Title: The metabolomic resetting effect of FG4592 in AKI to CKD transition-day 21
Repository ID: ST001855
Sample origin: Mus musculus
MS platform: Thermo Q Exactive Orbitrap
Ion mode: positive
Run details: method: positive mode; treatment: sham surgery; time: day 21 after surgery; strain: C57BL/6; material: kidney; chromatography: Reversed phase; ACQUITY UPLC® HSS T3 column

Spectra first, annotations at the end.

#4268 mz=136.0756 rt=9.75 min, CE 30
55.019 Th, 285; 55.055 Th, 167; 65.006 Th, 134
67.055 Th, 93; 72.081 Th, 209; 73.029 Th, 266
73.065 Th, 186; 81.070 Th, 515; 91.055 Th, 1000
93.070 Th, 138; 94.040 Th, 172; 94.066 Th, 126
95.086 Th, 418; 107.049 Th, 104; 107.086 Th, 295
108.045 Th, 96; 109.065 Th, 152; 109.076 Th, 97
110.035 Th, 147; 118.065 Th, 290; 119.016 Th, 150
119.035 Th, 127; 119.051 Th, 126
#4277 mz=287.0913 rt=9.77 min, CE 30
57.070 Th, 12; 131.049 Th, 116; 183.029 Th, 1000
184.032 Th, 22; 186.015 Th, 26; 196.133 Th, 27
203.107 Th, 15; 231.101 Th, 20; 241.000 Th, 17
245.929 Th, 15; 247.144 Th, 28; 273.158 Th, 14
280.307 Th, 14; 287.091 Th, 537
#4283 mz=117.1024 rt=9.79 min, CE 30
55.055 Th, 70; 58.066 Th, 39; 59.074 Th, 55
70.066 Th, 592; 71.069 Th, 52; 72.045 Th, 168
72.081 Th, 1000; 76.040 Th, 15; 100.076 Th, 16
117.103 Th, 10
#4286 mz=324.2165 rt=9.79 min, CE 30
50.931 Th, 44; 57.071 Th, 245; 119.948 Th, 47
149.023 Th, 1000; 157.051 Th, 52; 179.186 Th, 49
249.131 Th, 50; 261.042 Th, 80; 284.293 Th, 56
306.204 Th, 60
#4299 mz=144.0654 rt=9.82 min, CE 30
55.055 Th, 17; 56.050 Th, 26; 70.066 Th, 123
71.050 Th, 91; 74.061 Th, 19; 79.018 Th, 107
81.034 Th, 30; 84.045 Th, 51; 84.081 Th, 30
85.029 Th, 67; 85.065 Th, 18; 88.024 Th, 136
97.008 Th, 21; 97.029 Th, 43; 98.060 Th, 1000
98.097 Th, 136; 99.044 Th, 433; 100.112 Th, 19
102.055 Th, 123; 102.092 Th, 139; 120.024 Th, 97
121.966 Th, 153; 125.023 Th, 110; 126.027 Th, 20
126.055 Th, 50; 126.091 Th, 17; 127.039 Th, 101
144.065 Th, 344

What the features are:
4268 (136.0756): The ion is C8H10NO+.
Peaks:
55.019 = C3H3O+ (C5H7N lost)
55.055 = C4H7+ (C4H3NO lost)
67.055 = C5H7+ (C3H3NO lost)
81.070 = C6H9+ (C2HNO lost)
91.055 = C7H7+ (CH3NO lost)
93.070 = C7H9+ (HNCO lost)
94.066 = C6H8N+ (C2H2O lost)
107.049 = C7H7O+ (CH3N lost)
108.045 = C6H6NO+ (C2H4 lost)
109.065 = C7H9O+ (HCN lost)
118.065 = C8H8N+ (H2O lost)
4277 (287.0913): C16H15O5+; most likely C16H14O5 as [M+H]+. No structure assigned.
Peaks:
131.049 = C9H7O+
183.029 = C8H7O5+
287.091 = C16H15O5+ precursor
4283 (117.1024): The ion is C5H13N2O+.
Peaks:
55.055 = C4H7+ (CH6N2O lost)
70.066 = C4H8N+ (CH5NO lost)
72.045 = C3H6NO+ (C2H7N lost)
72.081 = C4H10N+ (CH3NO lost)
117.103 = C5H13N2O+ precursor
4286 (324.2165): The ion is C18H30NO4+. Likely class: Benzene and substituted derivatives.
Peaks:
57.071 = C4H9+
149.023 = C8H5O3+
4299 (144.0654): The ion is C6H10NO3+.
Peaks:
70.066 = C4H8N+ (C2H2O3 lost)
71.050 = C4H7O+ (C2H3NO2 lost)
79.018 = C5H3O+ (CH7NO2 lost)
84.045 = C4H6NO+ (C2H4O2 lost)
85.029 = C4H5O2+ (C2H5NO lost)
97.029 = C5H5O2+ (CH5NO lost)
98.060 = C5H8NO+ (CH2O2 lost)
99.044 = C5H7O2+ (CH3NO lost)
102.055 = C4H8NO2+ (C2H2O lost)
126.055 = C6H8NO2+ (H2O lost)
127.039 = C6H7O3+ (NH3 lost)
144.065 = C6H10NO3+ precursor
